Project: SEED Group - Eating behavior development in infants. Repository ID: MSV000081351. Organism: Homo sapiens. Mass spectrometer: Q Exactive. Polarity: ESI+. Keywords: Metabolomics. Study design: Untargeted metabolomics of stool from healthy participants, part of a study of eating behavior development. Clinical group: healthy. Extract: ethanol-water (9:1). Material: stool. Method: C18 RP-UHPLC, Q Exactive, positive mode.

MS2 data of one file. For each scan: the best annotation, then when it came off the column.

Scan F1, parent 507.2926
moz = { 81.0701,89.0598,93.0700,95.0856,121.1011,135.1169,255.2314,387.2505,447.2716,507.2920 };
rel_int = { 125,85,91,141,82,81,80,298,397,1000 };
Ion C26H44NaO8+, likely [M+Na]+ of C26H44O8; structure open. Confidence 0.98. Retention 7.2 min.
Peak formulas, by exact mass: 81.0701: C6H9+; 89.0598: C4H9O2+; 93.0700: C7H9+; 95.0856: C7H11+; 135.1169: C10H15+; 255.2314: C16H31O2+; 387.2505: C22H36NaO4+ loss of C4H8O4; 447.2716: C24H40NaO6+ loss of C2H4O2; 507.2920: C26H44NaO8+ precursor

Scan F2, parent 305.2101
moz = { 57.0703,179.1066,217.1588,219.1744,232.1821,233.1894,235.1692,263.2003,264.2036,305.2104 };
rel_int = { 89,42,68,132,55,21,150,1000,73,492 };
Composition C19H29O3+; not identified further. Confidence 1.00. Retention 6.3 min.
Peak formulas, by exact mass: 57.0703: C4H9+; 179.1066: C11H15O2+ loss of C8H14O; 217.1588: C15H21O+ loss of C4H8O2; 219.1744: C15H23O+ loss of C4H6O2; 235.1692: C15H23O2+ loss of C4H6O; 263.2003: C17H27O2+ loss of C2H2O; 305.2104: C19H29O3+ precursor
Structure candidates for C19H30O4 [M+H-H2O]+, most likely first: CCOC(=O)CC(O)c1cc(C(C)(C)C)c(O)c(C(C)(C)C)c1 (in silico) (13%); other (87%)

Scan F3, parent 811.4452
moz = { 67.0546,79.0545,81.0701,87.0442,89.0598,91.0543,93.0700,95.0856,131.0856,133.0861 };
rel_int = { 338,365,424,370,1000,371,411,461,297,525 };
Formula only (level 4): C42H66O15, [M+H]+. Retention 7.5 min.
Peak formulas, by exact mass: 67.0546: C5H7+; 79.0545: C6H7+; 81.0701: C6H9+; 87.0442: C4H7O2+; 89.0598: C4H9O2+; 91.0543: C7H7+; 93.0700: C7H9+; 95.0856: C7H11+; 131.0856: C10H11+

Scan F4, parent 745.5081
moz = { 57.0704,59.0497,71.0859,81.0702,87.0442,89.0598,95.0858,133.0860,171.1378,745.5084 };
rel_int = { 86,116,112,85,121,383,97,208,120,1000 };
Ion C38H74NaO12+, likely [M+Na]+ of C38H74O12; structure open. Another ion of the same compound would help confirm this. Confidence 0.91. Retention 8.1 min.
Peak formulas, by exact mass: 57.0704: C4H9+; 59.0497: C3H7O+; 71.0859: C5H11+; 81.0702: C6H9+; 87.0442: C4H7O2+; 89.0598: C4H9O2+; 95.0858: C7H11+; 171.1378: C10H19O2+; 745.5084: C38H74NaO12+ precursor

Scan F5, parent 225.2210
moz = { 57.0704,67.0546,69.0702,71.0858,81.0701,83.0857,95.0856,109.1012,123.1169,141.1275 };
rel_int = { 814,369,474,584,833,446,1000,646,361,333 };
Composition C15H29O+; not identified further. Confidence 1.00. Retention 6.3 min.
Peak formulas, by exact mass: 57.0704: C4H9+ loss of C11H20O; 67.0546: C5H7+ loss of C10H22O; 69.0702: C5H9+ loss of C10H20O; 71.0858: C5H11+ loss of C10H18O; 81.0701: C6H9+ loss of C9H20O; 83.0857: C6H11+ loss of C9H18O; 95.0856: C7H11+ loss of C8H18O; 109.1012: C8H13+ loss of C7H16O; 123.1169: C9H15+ loss of C6H14O; 141.1275: C9H17O+ loss of C6H12

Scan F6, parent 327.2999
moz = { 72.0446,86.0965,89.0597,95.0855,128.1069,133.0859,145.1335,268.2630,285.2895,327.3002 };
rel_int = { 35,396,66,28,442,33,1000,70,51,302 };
Ion C19H39N2O2+, likely [M+H]+ of C19H38N2O2; structure open. Class: Carboximidic acids and derivatives. Confidence 0.98. Retention 6.0 min.
Peak formulas, by exact mass: 86.0965: C5H12N+; 128.1069: C7H14NO+ loss of C12H25NO; 145.1335: C7H17N2O+ loss of C12H22O; 268.2630: C17H34NO+ loss of C2H5NO; 285.2895: C17H37N2O+ loss of C2H2O; 327.3002: C19H39N2O2+ precursor
Structure candidates for C19H38N2O2 [M+H]+, most likely first: CCCCCCCCCCCC(=O)NCCCCCNC(C)=O (in silico) (20%); other (80%)

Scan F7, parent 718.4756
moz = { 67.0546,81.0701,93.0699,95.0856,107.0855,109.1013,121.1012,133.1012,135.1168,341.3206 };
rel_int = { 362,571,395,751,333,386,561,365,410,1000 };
Ion C37H68NO12+; neutral C37H64O12, RDBE 6; structure open. Retention 8.2 min.
Peak formulas, by exact mass: 67.0546: C5H7+; 81.0701: C6H9+; 93.0699: C7H9+; 95.0856: C7H11+; 107.0855: C8H11+; 109.1013: C8H13+; 135.1168: C10H15+; 341.3206: C25H41+

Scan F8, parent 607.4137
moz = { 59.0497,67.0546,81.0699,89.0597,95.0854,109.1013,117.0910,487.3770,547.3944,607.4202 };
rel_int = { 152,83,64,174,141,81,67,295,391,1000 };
Ion C33H60NaO8+, likely [M+Na]+ of C33H60O8; structure open. Confidence 0.96. Retention 8.9 min.
Peak formulas, by exact mass: 59.0497: C3H7O+; 67.0546: C5H7+; 81.0699: C6H9+; 95.0854: C7H11+; 109.1013: C8H13+; 117.0910: C6H13O2+; 547.3944: C31H56NaO6+ loss of C2H4O2; 607.4202: C33H60NaO8+ precursor

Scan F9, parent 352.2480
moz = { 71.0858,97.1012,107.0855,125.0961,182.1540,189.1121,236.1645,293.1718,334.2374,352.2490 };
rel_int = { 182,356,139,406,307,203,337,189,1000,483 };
Composition C20H34NO4+; not identified further. Class: Fatty Acyls. Confidence 0.99. Retention 5.8 min.
Peak formulas, by exact mass: 71.0858: C5H11+; 97.1012: C7H13+; 107.0855: C8H11+; 125.0961: C8H13O+; 182.1540: C11H20NO+ loss of C9H14O3; 189.1121: C9H17O4+ loss of C11H17N; 236.1645: C14H22NO2+ loss of C6H12O2; 334.2374: C20H32NO3+ loss of H2O; 352.2490: C20H34NO4+ precursor

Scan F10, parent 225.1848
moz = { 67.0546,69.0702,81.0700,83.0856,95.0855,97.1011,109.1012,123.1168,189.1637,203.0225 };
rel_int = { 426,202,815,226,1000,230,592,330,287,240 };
Composition C14H25O2+; not identified further. Confidence 1.00. Retention 5.9 min.
Peak formulas, by exact mass: 67.0546: C5H7+ loss of C9H18O2; 69.0702: C5H9+ loss of C9H16O2; 81.0700: C6H9+ loss of C8H16O2; 83.0856: C6H11+ loss of C8H14O2; 95.0855: C7H11+ loss of C7H14O2; 97.1011: C7H13+ loss of C7H12O2; 109.1012: C8H13+ loss of C6H12O2; 123.1168: C9H15+ loss of C5H10O2; 189.1637: C14H21+ loss of 2 H2O

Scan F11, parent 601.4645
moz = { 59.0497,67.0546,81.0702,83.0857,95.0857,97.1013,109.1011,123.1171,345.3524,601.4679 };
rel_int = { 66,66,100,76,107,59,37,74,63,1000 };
Ion C32H66NaO8+, likely [M+Na]+ of C32H66O8; structure open. Class: Organooxygen compounds. Another ion of the same compound would help confirm this. Confidence 0.92. Retention 9.0 min.
Peak formulas, by exact mass: 59.0497: C3H7O+; 67.0546: C5H7+; 81.0702: C6H9+; 83.0857: C6H11+; 95.0857: C7H11+; 97.1013: C7H13+; 109.1011: C8H13+; 123.1171: C9H15+; 601.4679: C32H66NaO8+ precursor

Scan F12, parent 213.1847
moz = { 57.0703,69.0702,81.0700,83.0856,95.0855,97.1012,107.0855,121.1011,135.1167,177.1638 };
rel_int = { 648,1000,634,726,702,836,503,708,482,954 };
Composition C13H25O2+; not identified further. Confidence 1.00. Retention 6.9 min.
Peak formulas, by exact mass: 57.0703: C4H9+ loss of C9H16O2; 69.0702: C5H9+ loss of C8H16O2; 81.0700: C6H9+ loss of C7H16O2; 83.0856: C6H11+ loss of C7H14O2; 95.0855: C7H11+ loss of C6H14O2; 97.1012: C7H13+ loss of C6H12O2; 107.0855: C8H11+ loss of C5H14O2; 135.1167: C10H15+ loss of C3H10O2; 177.1638: C13H21+ loss of 2 H2O
Structure candidates, most likely first: 13-Hydroxytridecanoic acid, O=C(O)CCCCCCCCCCCCO as [M+H-H2O]+ (4%); delta-Tridecalactone, CCCCCCCCC1CCCC(=O)O1 as [M+H]+ (4%); 8-hydroxytridecanoic acid, CCCCCC(O)CCCCCCC(=O)O as [M+H-H2O]+ (3%); other (89%)

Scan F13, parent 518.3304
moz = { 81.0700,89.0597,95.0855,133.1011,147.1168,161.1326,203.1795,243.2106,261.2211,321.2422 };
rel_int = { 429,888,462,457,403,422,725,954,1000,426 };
Ion C26H48NO9+, likely [M+NH4]+ of C26H44O9; structure open. Confidence 0.93. Retention 6.4 min.
Peak formulas, by exact mass: 81.0700: C6H9+; 89.0597: C4H9O2+; 95.0855: C7H11+; 147.1168: C11H15+; 161.1326: C12H17+; 203.1795: C15H23+; 243.2106: C18H27+; 261.2211: C18H29O+; 321.2422: C20H33O3+ loss of C6H15NO6

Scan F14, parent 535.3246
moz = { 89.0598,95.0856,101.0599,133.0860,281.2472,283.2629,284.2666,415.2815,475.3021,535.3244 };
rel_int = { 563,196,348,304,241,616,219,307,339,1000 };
Ion C28H48NaO8+, likely [M+Na]+ of C28H48O8; structure open. Confidence 0.93. Retention 7.8 min.
Peak formulas, by exact mass: 95.0856: C7H11+; 101.0599: C5H9O2+; 281.2472: C18H33O2+; 283.2629: C18H35O2+; 415.2815: C24H40NaO4+ loss of C4H8O4; 475.3021: C26H44NaO6+ loss of C2H4O2; 535.3244: C28H48NaO8+ precursor

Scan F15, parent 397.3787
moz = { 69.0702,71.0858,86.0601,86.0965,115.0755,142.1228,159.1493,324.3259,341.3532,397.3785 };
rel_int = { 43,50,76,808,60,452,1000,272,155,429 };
Ion C24H49N2O2+, likely [M+H]+ of C24H48N2O2; structure open. Confidence 0.97. Retention 7.6 min.
Peak formulas, by exact mass: 69.0702: C5H9+; 71.0858: C5H11+; 86.0601: C4H8NO+; 86.0965: C5H12N+; 115.0755: C6H11O2+; 142.1228: C8H16NO+; 159.1493: C8H19N2O+; 324.3259: C21H42NO+ loss of C3H7NO; 341.3532: C21H45N2O+ loss of C3H4O; 397.3785: C24H49N2O2+ precursor
Structure candidates for C24H48N2O2 [M+H]+, most likely first: CCCCCCCCCCCCCCCC(=O)NCCCCCNC(=O)CC (in silico) (13%); other (87%)

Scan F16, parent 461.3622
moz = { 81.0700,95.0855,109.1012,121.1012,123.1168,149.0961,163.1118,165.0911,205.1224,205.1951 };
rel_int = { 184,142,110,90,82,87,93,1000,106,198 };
Composition C29H49O4+; not identified further. Class: Prenol lipids. Confidence 1.00. Retention 7.0 min.
Peak formulas, by exact mass: 81.0700: C6H9+; 95.0855: C7H11+; 109.1012: C8H13+; 123.1168: C9H15+; 149.0961: C10H13O+; 163.1118: C11H15O+; 165.0911: C10H13O2+; 205.1224: C13H17O2+; 205.1951: C15H25+

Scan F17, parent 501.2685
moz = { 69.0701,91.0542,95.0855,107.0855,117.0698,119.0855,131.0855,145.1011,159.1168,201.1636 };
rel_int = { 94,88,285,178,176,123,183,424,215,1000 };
Ion C25H41O10+, likely [M+H]+ of C25H40O10; structure open. Confidence 0.80. Retention 6.0 min.
Peak formulas, by exact mass: 69.0701: C5H9+; 91.0542: C7H7+; 95.0855: C7H11+; 107.0855: C8H11+; 117.0698: C9H9+; 119.0855: C9H11+; 131.0855: C10H11+; 145.1011: C11H13+; 159.1168: C12H15+; 201.1636: C15H21+

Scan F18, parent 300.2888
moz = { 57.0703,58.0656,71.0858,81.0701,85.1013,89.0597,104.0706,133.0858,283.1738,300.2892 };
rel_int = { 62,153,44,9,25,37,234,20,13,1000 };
Composition C18H38NO2+; not identified further. Confidence 1.00. Retention 6.0 min.
Peak formulas, by exact mass: 57.0703: C4H9+; 58.0656: C3H8N+; 71.0858: C5H11+; 85.1013: C6H13+; 104.0706: C4H10NO2+ loss of C14H28; 300.2892: C18H38NO2+ precursor
Structure candidates, most likely first: laurcetium, CCCCCCCCCCCC[N+](C)(C)CC(=O)OCC as [M]+ (6%); carboxymethyl-dimethyl-tetradecylazanium, CCCCCCCCCCCCCC[N+](C)(C)CC(=O)O as [M+H]+ (4%); other (90%)

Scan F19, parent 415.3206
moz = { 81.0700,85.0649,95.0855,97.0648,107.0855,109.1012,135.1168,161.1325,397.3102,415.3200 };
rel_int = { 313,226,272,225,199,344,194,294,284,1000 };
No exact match. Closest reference: cholestan-6-oxo-3,5-diol (LMST01010126), CC(C)CCCC(C)C1CCC2C3CC(=O)C4(O)CC(O)CCC4(C)C3CCC12C ([M+H-H2O]+ 401.3414), shifted by +13.9793 (+O -H2). Ion formula C27H43O3+. The scaffold is a hypothesis. Retention 6.2 min.
Peak formulas, by exact mass: 81.0700: C6H9+; 85.0649: C5H9O+; 95.0855: C7H11+; 97.0648: C6H9O+; 107.0855: C8H11+; 109.1012: C8H13+; 135.1168: C10H15+; 161.1325: C12H17+; 397.3102: C27H41O2+ loss of H2O; 415.3200: C27H43O3+ precursor

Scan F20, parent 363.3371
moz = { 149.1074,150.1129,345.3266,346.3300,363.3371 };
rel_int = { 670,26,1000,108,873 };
Ion C23H43N2O+, likely [M+H]+ of C23H42N2O; structure open. Confidence 0.95. Retention 7.2 min.
Peak formulas, by exact mass: 149.1074: C9H13N2+; 345.3266: C23H41N2+ loss of H2O; 363.3371: C23H43N2O+ precursor

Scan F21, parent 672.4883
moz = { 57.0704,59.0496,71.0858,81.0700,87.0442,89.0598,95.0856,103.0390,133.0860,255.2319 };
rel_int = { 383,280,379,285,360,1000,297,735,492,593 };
Ion C33H70NO12+, likely [M+NH4]+ of C33H66O12; structure open. Confidence 0.98. Retention 7.3 min.
Peak formulas, by exact mass: 57.0704: C4H9+; 59.0496: C3H7O+; 71.0858: C5H11+; 81.0700: C6H9+; 87.0442: C4H7O2+; 89.0598: C4H9O2+; 95.0856: C7H11+; 103.0390: C4H7O3+; 255.2319: C16H31O2+
Structure candidates for C33H66O12 [M+NH4]+, most likely first: CCCCCCCCCCCCCOCCOCCOCCOCCOCCOCCOCCOCCOCCOCC(=O)O (30%); other (70%)

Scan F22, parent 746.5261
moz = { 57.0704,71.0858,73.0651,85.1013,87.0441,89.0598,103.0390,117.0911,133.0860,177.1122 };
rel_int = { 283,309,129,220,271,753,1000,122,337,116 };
Ion C36H76NO14+, likely [M+NH4]+ of C36H72O14; structure open. Class: Carboxylic acids and derivatives. Confidence 0.98. Retention 6.9 min.
Peak formulas, by exact mass: 57.0704: C4H9+; 71.0858: C5H11+; 73.0651: C4H9O+; 85.1013: C6H13+; 87.0441: C4H7O2+; 89.0598: C4H9O2+; 103.0390: C4H7O3+; 117.0911: C6H13O2+; 177.1122: C8H17O4+
Structure candidates for C36H72O14 [M+NH4]+, most likely first: CCCCCCCCCCCCOCCOCCOCCOCCOCCOCCOCCOCCOCCOCCOCCOCC(=O)O (49%); CCCCCCCCCCCCOCCOCCOC(=O)COCCOCCOCCOCCOCCOCCOCCOCCOCCO (in silico) (4%); other (47%)

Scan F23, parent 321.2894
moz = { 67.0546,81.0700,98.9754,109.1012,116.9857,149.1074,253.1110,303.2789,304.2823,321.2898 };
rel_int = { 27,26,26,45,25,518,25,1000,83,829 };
Ion C20H37N2O+, likely [M+H]+ of C20H36N2O; structure open. Confidence 0.79. Retention 6.1 min.
Peak formulas, by exact mass: 109.1012: C8H13+; 149.1074: C9H13N2+ loss of C11H24O; 303.2789: C20H35N2+ loss of H2O; 321.2898: C20H37N2O+ precursor

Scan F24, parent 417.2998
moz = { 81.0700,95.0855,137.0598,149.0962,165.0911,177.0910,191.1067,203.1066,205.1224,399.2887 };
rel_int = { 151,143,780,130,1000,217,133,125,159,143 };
Ion formula probably C26H41O4+. Confidence 0.76. Retention 6.9 min.
Peak formulas, by exact mass: 81.0700: C6H9+; 95.0855: C7H11+; 137.0598: C8H9O2+; 149.0962: C10H13O+; 165.0911: C10H13O2+; 177.0910: C11H13O2+; 191.1067: C12H15O2+; 203.1066: C13H15O2+; 205.1224: C13H17O2+; 399.2887: C26H39O3+ loss of H2O

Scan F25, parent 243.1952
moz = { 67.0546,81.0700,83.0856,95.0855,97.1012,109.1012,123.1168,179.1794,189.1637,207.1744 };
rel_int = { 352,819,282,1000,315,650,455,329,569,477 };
Ion C14H27O3+, likely [M+H]+ of C14H26O3; structure open. Class: Fatty Acyls. Confidence 0.91. Retention 5.9 min.
Peak formulas, by exact mass: 67.0546: C5H7+ loss of C9H20O3; 81.0700: C6H9+ loss of C8H18O3; 83.0856: C6H11+ loss of C8H16O3; 95.0855: C7H11+ loss of C7H16O3; 97.1012: C7H13+ loss of C7H14O3; 109.1012: C8H13+ loss of C6H14O3; 123.1168: C9H15+ loss of C5H12O3; 179.1794: C13H23+ loss of CH2O2 + H2O; 189.1637: C14H21+ loss of 3 H2O; 207.1744: C14H23O+ loss of 2 H2O
Structure candidates for C14H26O3 [M+H]+, most likely first: 13-keto myristic acid, CC(=O)CCCCCCCCCCCC(=O)O (12%); other (88%)

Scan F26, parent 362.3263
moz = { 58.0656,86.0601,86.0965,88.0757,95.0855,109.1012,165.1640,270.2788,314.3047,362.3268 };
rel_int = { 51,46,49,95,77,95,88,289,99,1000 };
Composition C20H44NO4+; not identified further. Confidence 0.95. Retention 6.1 min.
Peak formulas, by exact mass: 58.0656: C3H8N+; 86.0601: C4H8NO+; 86.0965: C5H12N+; 88.0757: C4H10NO+; 95.0855: C7H11+; 109.1012: C8H13+; 165.1640: C12H21+ loss of C8H23NO4; 270.2788: C17H36NO+ loss of C3H8O3; 314.3047: C19H40NO2+ loss of CH4O2; 362.3268: C20H44NO4+ precursor

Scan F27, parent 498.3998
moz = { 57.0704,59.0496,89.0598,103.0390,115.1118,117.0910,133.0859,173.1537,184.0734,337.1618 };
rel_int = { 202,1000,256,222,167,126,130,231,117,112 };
Ion C25H56NO8+, likely [M+NH4]+ of C25H52O8; structure open. Class: Organooxygen compounds. Confidence 0.94. Retention 6.3 min.
Peak formulas, by exact mass: 57.0704: C4H9+; 59.0496: C3H7O+; 89.0598: C4H9O2+; 103.0390: C4H7O3+; 115.1118: C7H15O+; 117.0910: C6H13O2+; 173.1537: C10H21O2+; 184.0734: C9H12O4+•
Structure candidates for C25H52O8 [M+NH4]+, most likely first: CCCCOCC(C)OCC(C)OCC(C)OCC(C)OCC(C)OCC(C)OCC(C)O (36%); CCCCOC(C)COC(C)COC(C)COC(C)COC(C)COC(C)COC(C)CO (7%); CCC(C)OCC(C)OCC(C)OCC(C)OCC(C)OCC(C)OCC(C)OCC(C)O (5%); CC(C)COC(C)COC(C)COC(C)COC(C)COC(C)COC(C)COC(C)CO (4%); other (48%)

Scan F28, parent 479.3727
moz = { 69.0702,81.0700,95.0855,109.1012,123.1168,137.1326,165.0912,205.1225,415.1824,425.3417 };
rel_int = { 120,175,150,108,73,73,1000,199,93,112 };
Ion C29H51O5+, likely [M+H]+ of C29H50O5; structure open. Class: Prenol lipids. Confidence 0.96. Retention 6.4 min.
Peak formulas, by exact mass: 69.0702: C5H9+; 81.0700: C6H9+; 95.0855: C7H11+; 109.1012: C8H13+; 123.1168: C9H15+; 137.1326: C10H17+; 165.0912: C10H13O2+; 205.1225: C13H17O2+; 425.3417: C29H45O2+ loss of 3 H2O
Structure candidates for C29H50O5 [M+H]+, most likely first: Cc1c(C)c2c(c(C)c1O)CCC(C)(CCCC(C)CCCC(C)(O)CCC(O)C(C)(C)O)O2 (30%); Cc1c(C)c2c(c(C)c1O)CCC(C)(CCCC(CO)CCCC(CO)CCCC(C)CO)O2 (12%); CCC(O)C(O)CCC(C)(O)CCCC(C)CCCC1(C)CCc2c(C)c(O)c(C)c(C)c2O1 (6%); other (52%)

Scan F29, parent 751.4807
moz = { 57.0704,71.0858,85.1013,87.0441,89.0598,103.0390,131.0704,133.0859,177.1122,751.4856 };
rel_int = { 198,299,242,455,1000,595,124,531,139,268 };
Ion C36H72NaO14+, likely [M+Na]+ of C36H72O14; structure open. Another ion of the same compound would help confirm this. Confidence 0.92. Retention 6.9 min.
Peak formulas, by exact mass: 57.0704: C4H9+; 71.0858: C5H11+; 85.1013: C6H13+; 87.0441: C4H7O2+; 89.0598: C4H9O2+; 103.0390: C4H7O3+; 131.0704: C6H11O3+; 177.1122: C8H17O4+; 751.4856: C36H72NaO14+ precursor

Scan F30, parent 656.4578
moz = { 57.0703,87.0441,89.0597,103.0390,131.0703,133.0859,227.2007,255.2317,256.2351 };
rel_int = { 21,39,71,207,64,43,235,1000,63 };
Ion C32H66NO12+, likely [M+NH4]+ of C32H62O12; structure open. Class: Carboxylic acids and derivatives. Confidence 0.99. Retention 7.3 min.
Peak formulas, by exact mass: 89.0597: C4H9O2+; 103.0390: C4H7O3+; 131.0703: C6H11O3+; 227.2007: C14H27O2+; 255.2317: C16H31O2+
Structure candidates for C32H62O12 [M+NH4]+, most likely first: CCCCCCCCCCCCCC(=O)OCCOCCOCCOCCOCCOCCOCCOCCOCC(=O)O (in silico) (22%); other (78%)

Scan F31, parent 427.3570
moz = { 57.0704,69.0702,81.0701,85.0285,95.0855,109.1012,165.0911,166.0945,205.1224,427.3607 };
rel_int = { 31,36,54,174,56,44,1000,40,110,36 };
Composition C29H47O2+; not identified further. Class: Prenol lipids. Confidence 1.00. Retention 7.0 min.
Peak formulas, by exact mass: 81.0701: C6H9+; 85.0285: C4H5O2+; 95.0855: C7H11+; 109.1012: C8H13+; 165.0911: C10H13O2+; 205.1224: C13H17O2+; 427.3607: C29H47O2+ precursor
Structure candidates for C29H46O2 [M+H]+, most likely first: CC(C)=CCCC(C)=CCCC(C)CCCC1(C)CCc2c(C)c(O)c(C)c(C)c2O1 (44%); CC(C)=CCCC(C)=CCCC(C)=CCCC(C)CCc1c(C)c(O)c(C)c(C)c1O (6%); other (50%)

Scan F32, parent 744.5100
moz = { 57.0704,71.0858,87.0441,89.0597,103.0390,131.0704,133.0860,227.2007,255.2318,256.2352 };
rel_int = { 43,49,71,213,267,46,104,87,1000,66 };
Ion C36H74NO14+, likely [M+NH4]+ of C36H70O14; structure open. Confidence 0.95. Retention 7.3 min.
Peak formulas, by exact mass: 57.0704: C4H9+; 71.0858: C5H11+; 87.0441: C4H7O2+; 89.0597: C4H9O2+; 103.0390: C4H7O3+; 131.0704: C6H11O3+; 227.2007: C14H27O2+; 255.2318: C16H31O2+
Structure candidates for C36H70O14 [M+NH4]+, most likely first: CCCCCCCCCCCCCC(=O)OCCOCCOCCOCCOCCOCCOCCOCCOCCOCCOCC(=O)O (in silico) (16%); other (84%)

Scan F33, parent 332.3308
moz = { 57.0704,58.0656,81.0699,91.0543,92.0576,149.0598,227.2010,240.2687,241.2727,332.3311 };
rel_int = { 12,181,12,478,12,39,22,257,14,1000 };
Composition C23H42N+; not identified further. Class: Benzene and substituted derivatives. Confidence 1.00. Retention 7.2 min.
Peak formulas, by exact mass: 58.0656: C3H8N+; 91.0543: C7H7+; 240.2687: C16H34N+ loss of C7H8; 332.3311: C23H42N+ precursor

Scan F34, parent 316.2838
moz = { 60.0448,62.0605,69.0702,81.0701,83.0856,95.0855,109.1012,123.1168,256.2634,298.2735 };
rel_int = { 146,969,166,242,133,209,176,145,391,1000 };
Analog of 3-hydroxyhexadecanoyl glycine (CCCCCCCCCCCCCC(O)CC(=O)NCC(=O)O); mass difference -13.9793, +H2 -O. Formula C18H37NO3, [M+H]+. The scaffold is a hypothesis. Retention 5.9 min.
Peak formulas, by exact mass: 62.0605: C2H8NO+; 69.0702: C5H9+; 81.0701: C6H9+; 83.0856: C6H11+; 95.0855: C7H11+; 109.1012: C8H13+; 123.1168: C9H15+ loss of C9H23NO3; 298.2735: C18H36NO2+ loss of H2O

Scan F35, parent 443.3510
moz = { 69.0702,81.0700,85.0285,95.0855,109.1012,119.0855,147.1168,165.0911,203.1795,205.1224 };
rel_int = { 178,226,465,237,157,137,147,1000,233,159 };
Composition C29H47O3+; not identified further. Class: Prenol lipids. Confidence 0.99. Retention 6.4 min.
Peak formulas, by exact mass: 69.0702: C5H9+; 81.0700: C6H9+; 85.0285: C4H5O2+; 95.0855: C7H11+; 109.1012: C8H13+; 119.0855: C9H11+; 147.1168: C11H15+; 165.0911: C10H13O2+; 203.1795: C15H23+; 205.1224: C13H17O2+

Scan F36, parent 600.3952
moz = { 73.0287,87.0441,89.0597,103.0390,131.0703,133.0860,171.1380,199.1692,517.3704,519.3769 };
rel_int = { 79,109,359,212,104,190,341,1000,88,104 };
Ion C28H58NO12+, likely [M+NH4]+ of C28H54O12; structure open. Confidence 0.96. Retention 6.0 min.
Peak formulas, by exact mass: 73.0287: C3H5O2+; 87.0441: C4H7O2+; 89.0597: C4H9O2+; 103.0390: C4H7O3+; 131.0703: C6H11O3+; 171.1380: C10H19O2+; 199.1692: C12H23O2+
Structure candidates for C28H54O12 [M+NH4]+, most likely first: CCCCCCCCCC(=O)OCCOCCOCCOCCOCCOCCOCCOCCOCC(=O)O (26%); CCCCCCCCCC(=O)OCCOC(=O)COCCOCCOCCOCCOCCOCCOCCO (in silico) (5%); other (69%)

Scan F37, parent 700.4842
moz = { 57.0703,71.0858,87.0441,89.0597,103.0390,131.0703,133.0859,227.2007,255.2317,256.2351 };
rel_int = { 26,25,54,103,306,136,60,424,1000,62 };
Ion C34H70NO13+, likely [M+NH4]+ of C34H66O13; structure open. Confidence 0.97. Retention 7.3 min.
Peak formulas, by exact mass: 87.0441: C4H7O2+; 89.0597: C4H9O2+; 103.0390: C4H7O3+; 131.0703: C6H11O3+; 227.2007: C14H27O2+; 255.2317: C16H31O2+
Structure candidates for C34H66O13 [M+NH4]+, most likely first: CCCCCCCCCCCCCC(=O)OCCOCCOCCOCCOCCOCCOCCOCCOCCOCC(=O)O (in silico) (15%); other (85%)

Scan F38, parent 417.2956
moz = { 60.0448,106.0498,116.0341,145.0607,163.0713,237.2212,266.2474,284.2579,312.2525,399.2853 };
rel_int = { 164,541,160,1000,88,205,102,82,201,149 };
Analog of 3-hydroxyhexadecanoyl serine (CCCCCCCCCCCCCC(O)CC(=O)NC(CO)C(=O)O); mass difference +57.0215, +C2H3NO. Ion C21H41N2O6+, neutral C21H40N2O6. The scaffold is a hypothesis. Retention 6.0 min.
Peak formulas, by exact mass: 60.0448: C2H6NO+; 106.0498: C3H8NO3+; 145.0607: C5H9N2O3+; 163.0713: C5H11N2O4+; 237.2212: C16H29O+ loss of C5H12N2O5; 399.2853: C21H39N2O5+ loss of H2O

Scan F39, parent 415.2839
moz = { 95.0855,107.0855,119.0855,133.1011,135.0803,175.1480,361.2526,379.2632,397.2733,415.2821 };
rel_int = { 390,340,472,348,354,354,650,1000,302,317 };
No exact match. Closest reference: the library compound, CC(CCC(=O)O)C1CCC2C3CC(=O)C4CC(=O)CCC4(C)C3CCC12C ([M+H]+ 389.2686), shifted by +26.0157 (+C2H2). Likely C26H38O4, observed as [M+H]+. The scaffold is a hypothesis. Retention 5.9 min.
Peak formulas, by exact mass: 95.0855: C7H11+; 107.0855: C8H11+; 119.0855: C9H11+; 175.1480: C13H19+; 361.2526: C26H33O+ loss of 3 H2O; 379.2632: C26H35O2+ loss of 2 H2O; 397.2733: C26H37O3+ loss of H2O; 415.2821: C26H39O4+ precursor
